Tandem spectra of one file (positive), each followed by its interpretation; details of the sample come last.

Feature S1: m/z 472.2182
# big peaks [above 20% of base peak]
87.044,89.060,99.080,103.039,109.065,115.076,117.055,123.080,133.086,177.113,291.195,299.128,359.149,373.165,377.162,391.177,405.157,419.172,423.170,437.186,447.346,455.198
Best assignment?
C22H34NO10+; most likely C22H30O10 as [M+NH4]+. No structure assigned. Eluted at 360 s.
Peak formulas, by exact mass: 87.044: C4H7O2+; 89.060: C4H9O2+; 99.080: C6H11O+; 103.039: C4H7O3+; 109.065: C7H9O+; 115.076: C6H11O2+; 117.055: C5H9O3+; 123.080: C8H11O+; 133.086: C6H13O3+; 177.113: C8H17O4+; 291.195: C18H27O3+; 359.149: C20H23O6+; 373.165: C21H25O6+ (loss of CH9NO4); 419.172: C22H27O8+ (loss of 2 H2O + NH3)

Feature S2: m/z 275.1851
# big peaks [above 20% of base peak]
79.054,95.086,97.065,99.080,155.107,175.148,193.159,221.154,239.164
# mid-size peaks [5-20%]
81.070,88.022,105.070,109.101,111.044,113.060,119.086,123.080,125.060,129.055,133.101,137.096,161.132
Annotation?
C14H27O5+; most likely C14H26O5 as [M+H]+. No structure assigned. Eluted at 360 s.
Peak formulas, by exact mass: 79.054: C6H7+; 81.070: C6H9+; 95.086: C7H11+; 97.065: C6H9O+; 99.080: C6H11O+; 105.070: C8H9+; 109.101: C8H13+; 111.044: C6H7O2+; 113.060: C6H9O2+; 119.086: C9H11+; 123.080: C8H11O+; 125.060: C7H9O2+; 129.055: C6H9O3+; 133.101: C10H13+; 137.096: C9H13O+; 155.107: C9H15O2+; 161.132: C12H17+; 175.148: C13H19+; 193.159: C13H21O+ (loss of CH6O4); 221.154: C14H21O2+ (loss of 3 H2O); 239.164: C14H23O3+ (loss of 2 H2O)

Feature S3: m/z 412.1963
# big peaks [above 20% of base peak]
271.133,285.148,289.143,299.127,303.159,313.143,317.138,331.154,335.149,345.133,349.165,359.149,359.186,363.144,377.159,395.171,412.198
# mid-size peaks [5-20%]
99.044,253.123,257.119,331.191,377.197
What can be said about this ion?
C20H30NO8+; most likely C20H26O8 as [M+NH4]+. No structure assigned. Eluted at 371 s.
Peak formulas, by exact mass: 99.044: C5H7O2+; 253.123: C17H17O2+; 271.133: C17H19O3+; 285.148: C18H21O3+; 289.143: C17H21O4+; 299.127: C18H19O4+; 303.159: C18H23O4+; 313.143: C19H21O4+ (loss of CH9NO4); 317.138: C18H21O5+ (loss of C2H9NO3); 331.154: C19H23O5+ (loss of CH7NO3); 335.149: C18H23O6+ (loss of C2H7NO2); 345.133: C19H21O6+ (loss of CH9NO2); 349.165: C19H25O6+ (loss of CH5NO2); 359.149: C20H23O6+ (loss of 2 H2O + NH3); 363.144: C19H23O7+ (loss of CH7NO); 377.159: C20H25O7+ (loss of H2O + NH3); 395.171: C20H27O8+ (loss of NH3); 412.198: C20H30NO8+ (precursor)

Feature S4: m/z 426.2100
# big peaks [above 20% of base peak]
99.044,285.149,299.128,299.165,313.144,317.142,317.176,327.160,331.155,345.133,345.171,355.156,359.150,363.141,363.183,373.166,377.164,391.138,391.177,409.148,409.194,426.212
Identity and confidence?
C21H32NO8+; most likely C21H28O8 as [M+NH4]+. No structure assigned. Eluted at 362 s.
Peak formulas, by exact mass: 99.044: C5H7O2+; 285.149: C18H21O3+; 299.128: C18H19O4+; 299.165: C19H23O3+; 313.144: C19H21O4+; 317.176: C19H25O4+; 327.160: C20H23O4+ (loss of CH9NO4); 331.155: C19H23O5+ (loss of C2H9NO3); 345.133: C19H21O6+ (loss of C2H11NO2); 345.171: C20H25O5+ (loss of CH7NO3); 359.150: C20H23O6+ (loss of CH9NO2); 373.166: C21H25O6+ (loss of 2 H2O + NH3); 391.177: C21H27O7+ (loss of H2O + NH3); 426.212: C21H32NO8+ (precursor)

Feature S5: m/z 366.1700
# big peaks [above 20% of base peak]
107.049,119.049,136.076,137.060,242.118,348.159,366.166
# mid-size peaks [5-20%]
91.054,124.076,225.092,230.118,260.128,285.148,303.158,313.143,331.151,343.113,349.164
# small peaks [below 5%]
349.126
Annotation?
Ion formula C22H24NO4+; adduct and structure open. Eluted at 360 s.
Peak formulas, by exact mass: 91.054: C7H7+; 107.049: C7H7O+; 119.049: C8H7O+; 124.076: C7H10NO+; 136.076: C8H10NO+; 137.060: C8H9O2+; 225.092: C15H13O2+; 230.118: C14H16NO2+; 242.118: C15H16NO2+; 260.128: C15H18NO3+; 285.148: C18H21O3+ (loss of C4H3NO); 313.143: C19H21O4+ (loss of C3H3N); 348.159: C22H22NO3+ (loss of H2O); 366.166: C22H24NO4+ (precursor)

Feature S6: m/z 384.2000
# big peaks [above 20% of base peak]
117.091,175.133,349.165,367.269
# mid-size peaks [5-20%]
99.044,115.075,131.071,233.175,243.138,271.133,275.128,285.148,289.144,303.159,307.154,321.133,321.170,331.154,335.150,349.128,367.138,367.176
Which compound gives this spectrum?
C19H30NO7+; most likely C19H26O7 as [M+NH4]+. No structure assigned. Eluted at 370 s.
Peak formulas, by exact mass: 99.044: C5H7O2+; 115.075: C6H11O2+; 117.091: C6H13O2+; 131.071: C6H11O3+; 175.133: C9H19O3+; 233.175: C12H25O4+; 243.138: C16H19O2+; 271.133: C17H19O3+; 275.128: C16H19O4+; 285.148: C18H21O3+ (loss of CH9NO4); 289.144: C17H21O4+ (loss of C2H9NO3); 303.159: C18H23O4+ (loss of CH7NO3); 307.154: C17H23O5+ (loss of C2H7NO2); 321.133: C17H21O6+ (loss of C2H9NO); 321.170: C18H25O5+ (loss of CH5NO2); 331.154: C19H23O5+ (loss of 2 H2O + NH3); 335.150: C18H23O6+ (loss of CH7NO); 349.165: C19H25O6+ (loss of H2O + NH3); 367.176: C19H27O7+ (loss of NH3)

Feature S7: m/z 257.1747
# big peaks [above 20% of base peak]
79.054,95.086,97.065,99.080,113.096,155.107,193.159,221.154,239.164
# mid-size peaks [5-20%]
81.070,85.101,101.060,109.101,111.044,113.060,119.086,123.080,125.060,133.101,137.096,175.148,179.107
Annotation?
Ion formula C14H25O4+; adduct and structure open. Eluted at 361 s.
Peak formulas, by exact mass: 79.054: C6H7+; 81.070: C6H9+; 85.101: C6H13+; 95.086: C7H11+; 97.065: C6H9O+; 99.080: C6H11O+; 101.060: C5H9O2+; 109.101: C8H13+; 111.044: C6H7O2+; 113.060: C6H9O2+; 113.096: C7H13O+; 119.086: C9H11+; 123.080: C8H11O+; 125.060: C7H9O2+; 133.101: C10H13+; 137.096: C9H13O+; 155.107: C9H15O2+; 175.148: C13H19+ (loss of CH6O4); 179.107: C11H15O2+ (loss of C3H10O2); 193.159: C13H21O+ (loss of CH2O2 + H2O); 221.154: C14H21O2+ (loss of 2 H2O); 239.164: C14H23O3+ (loss of H2O)

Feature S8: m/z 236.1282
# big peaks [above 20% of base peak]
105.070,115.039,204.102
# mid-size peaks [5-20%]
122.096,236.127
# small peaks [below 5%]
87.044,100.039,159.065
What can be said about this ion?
C13H18NO3+; most likely C13H17NO3 as [M+H]+. No structure assigned. Likely class: Fatty Acyls. Eluted at 374 s.
Peak formulas, by exact mass: 87.044: C4H7O2+; 105.070: C8H9+; 115.039: C5H7O3+; 122.096: C8H12N+; 204.102: C12H14NO2+ (loss of CH4O); 236.127: C13H18NO3+ (precursor)
Possible structures for C13H17NO3 [M+H]+ (probability): methyl 4-oxo-4-(2-phenylethylamino)butanoate, COC(=O)CCC(=O)NCCc1ccccc1 (in silico), p=0.14; 5-oxo-5-(2-phenylethylamino)pentanoic acid, O=C(O)CCCC(=O)NCCc1ccccc1, p=0.05; other, p=0.81

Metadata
Source given for the study: environmental samples
MS platform: Q Exactive
Setting: coral reef, Moorea
Extract: solid-phase extraction (PPL)
Material: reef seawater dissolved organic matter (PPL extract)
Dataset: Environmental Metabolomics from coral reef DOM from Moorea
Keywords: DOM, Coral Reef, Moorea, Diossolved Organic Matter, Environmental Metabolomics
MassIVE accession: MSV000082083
